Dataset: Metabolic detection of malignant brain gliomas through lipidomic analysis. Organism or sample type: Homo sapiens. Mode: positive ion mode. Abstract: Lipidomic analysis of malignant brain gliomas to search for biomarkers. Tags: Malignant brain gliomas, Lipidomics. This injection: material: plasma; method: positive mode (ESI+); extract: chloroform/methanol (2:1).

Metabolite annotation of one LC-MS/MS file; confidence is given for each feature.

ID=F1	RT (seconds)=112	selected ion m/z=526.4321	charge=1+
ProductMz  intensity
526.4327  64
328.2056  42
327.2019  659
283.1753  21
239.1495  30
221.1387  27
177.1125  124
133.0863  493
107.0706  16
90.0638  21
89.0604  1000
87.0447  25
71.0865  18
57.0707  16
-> Ion C27H60NO8+, likely [M+NH4]+ of C27H56O8; structure open.
Peak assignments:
  327.2019 C14H31O8+ loss of C13H29N
  526.4327 C27H60NO8+ (precursor)
Possible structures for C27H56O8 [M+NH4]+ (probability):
  CCCCCCCCCCCCCOCCOCCOCCOCCOCCOCCOCCO: 0.19
  CCCCCCCCCCCC(C)OCCOCCOCCOCCOCCOCCOCCO (in silico): 0.10
  something else: 0.71

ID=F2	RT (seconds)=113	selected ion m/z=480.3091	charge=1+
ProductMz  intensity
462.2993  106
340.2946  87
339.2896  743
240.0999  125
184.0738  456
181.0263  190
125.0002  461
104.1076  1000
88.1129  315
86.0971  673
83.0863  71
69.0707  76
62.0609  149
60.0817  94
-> Ion formula C23H47NO7P+; adduct and structure open. Class: Glycerophospholipids.
Peak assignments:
  60.0817 C3H10N+
  62.0609 C2H8NO+
  69.0707 C5H9+
  83.0863 C6H11+
  86.0971 C5H12N+
  88.1129 C5H14N+
  104.1076 C5H14NO+
  125.0002 C2H6O4P+
  181.0263 C5H10O5P+
  184.0738 C5H15NO4P+
  240.0999 C8H19NO5P+
  339.2896 C21H39O3+ loss of C2H8NO4P
  462.2993 C23H45NO6P+ loss of H2O

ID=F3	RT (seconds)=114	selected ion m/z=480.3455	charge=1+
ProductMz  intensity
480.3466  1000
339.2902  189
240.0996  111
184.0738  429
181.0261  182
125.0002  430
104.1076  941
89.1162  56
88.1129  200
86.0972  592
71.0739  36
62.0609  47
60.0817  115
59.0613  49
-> Ion C24H51NO6P+, likely [M+H]+ of C24H50NO6P; structure open.
Peak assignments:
  60.0817 C3H10N+
  62.0609 C2H8NO+
  86.0972 C5H12N+
  88.1129 C5H14N+
  104.1076 C5H14NO+
  125.0002 C2H6O4P+
  181.0261 C5H10O5P+
  184.0738 C5H15NO4P+
  240.0996 C8H19NO5P+
  339.2902 C21H39O3+ loss of C3H12NO3P
  480.3466 C24H51NO6P+ (precursor)

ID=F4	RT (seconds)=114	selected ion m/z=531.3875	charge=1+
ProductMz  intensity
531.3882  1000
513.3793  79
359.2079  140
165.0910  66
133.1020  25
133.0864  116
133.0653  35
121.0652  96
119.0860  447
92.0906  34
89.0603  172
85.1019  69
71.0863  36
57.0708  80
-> Ion C27H56NaO8+, likely [M+Na]+ of C27H56O8; structure open. Another ion of the same compound would help confirm this.
Peak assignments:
  57.0708 C4H9+
  71.0863 C5H11+
  85.1019 C6H13+
  119.0860 C9H11+
  121.0652 C8H9O+
  133.0653 C9H9O+
  133.1020 C10H13+
  165.0910 C10H13O2+
  513.3793 C27H54NaO7+ loss of H2O
  531.3882 C27H56NaO8+ (precursor)

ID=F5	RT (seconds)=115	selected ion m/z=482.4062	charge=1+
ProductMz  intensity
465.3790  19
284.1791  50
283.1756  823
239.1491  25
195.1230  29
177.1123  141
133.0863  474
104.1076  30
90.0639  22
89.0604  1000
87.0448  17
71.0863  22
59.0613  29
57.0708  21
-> Ion C25H56NO7+, likely [M+NH4]+ of C25H52O7; structure open. Class: Organooxygen compounds.
Peak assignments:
  283.1756 C12H27O7+ loss of C13H29N
Possible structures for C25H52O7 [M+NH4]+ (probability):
  CCCCCCCCCCCCCOCCOCCOCCOCCOCCOCCO: 0.28
  CCCCCCCCCCCC(C)OCCOCCOCCOCCOCCOCCO (in silico): 0.06
  something else: 0.66

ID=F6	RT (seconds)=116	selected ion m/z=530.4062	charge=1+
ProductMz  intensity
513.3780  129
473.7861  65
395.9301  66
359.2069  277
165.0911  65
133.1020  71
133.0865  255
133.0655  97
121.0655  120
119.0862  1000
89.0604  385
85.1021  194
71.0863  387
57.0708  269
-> Ion C29H56NO7+, likely [M+NH4]+ of C29H52O7; structure open.
Peak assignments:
  57.0708 C4H9+
  71.0863 C5H11+
  85.1021 C6H13+
  119.0862 C9H11+
  121.0655 C8H9O+
  133.0655 C9H9O+
  133.1020 C10H13+
  165.0911 C10H13O2+
  359.2069 C18H31O7+ loss of C11H25N
Possible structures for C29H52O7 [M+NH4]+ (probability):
  CCCCCCCCCCCc1ccc(OCCOCCOCCOCCOCCOCCO)cc1 (in silico): 0.14
  something else: 0.86

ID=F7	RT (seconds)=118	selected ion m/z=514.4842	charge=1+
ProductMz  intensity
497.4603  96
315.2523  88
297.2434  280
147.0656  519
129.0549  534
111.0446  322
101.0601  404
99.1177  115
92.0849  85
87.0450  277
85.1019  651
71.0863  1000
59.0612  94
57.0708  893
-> Ion C31H64NO4+, likely [M+NH4]+ of C31H60O4; structure open. Class: Fatty Acyls.
Peak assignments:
  57.0708 C4H9+
  71.0863 C5H11+
  85.1019 C6H13+
  87.0450 C4H7O2+
  99.1177 C7H15+
  101.0601 C5H9O2+
  111.0446 C6H7O2+
  129.0549 C6H9O3+
  147.0656 C6H11O4+
  497.4603 C31H61O4+ loss of NH3
Possible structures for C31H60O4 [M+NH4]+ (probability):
  1-O-dodecyl 6-O-tridecyl hexanedioate, CCCCCCCCCCCCCOC(=O)CCCCC(=O)OCCCCCCCCCCCC: 0.11
  CC(C)CCCCCCCCCCOC(=O)CCCCC(=O)OCCCCCCCCCC(C)C (in silico): 0.04
  something else: 0.85

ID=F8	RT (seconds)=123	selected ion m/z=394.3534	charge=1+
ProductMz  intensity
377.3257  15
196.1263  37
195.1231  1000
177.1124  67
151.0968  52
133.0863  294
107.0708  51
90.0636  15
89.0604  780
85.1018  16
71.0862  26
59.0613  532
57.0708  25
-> Ion C21H48NO5+, likely [M+NH4]+ of C21H44O5; structure open.
Peak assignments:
  107.0708 C4H11O3+
  151.0968 C6H15O4+
  195.1231 C8H19O5+ loss of C13H29N
Possible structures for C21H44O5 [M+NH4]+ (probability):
  2-[2-[2-(2-tridecoxyethoxy)ethoxy]ethoxy]ethanol, CCCCCCCCCCCCCOCCOCCOCCOCCO: 0.31
  CCCCCCCCCCCC(C)OCCOCCOCCOCCO (in silico): 0.03
  something else: 0.66
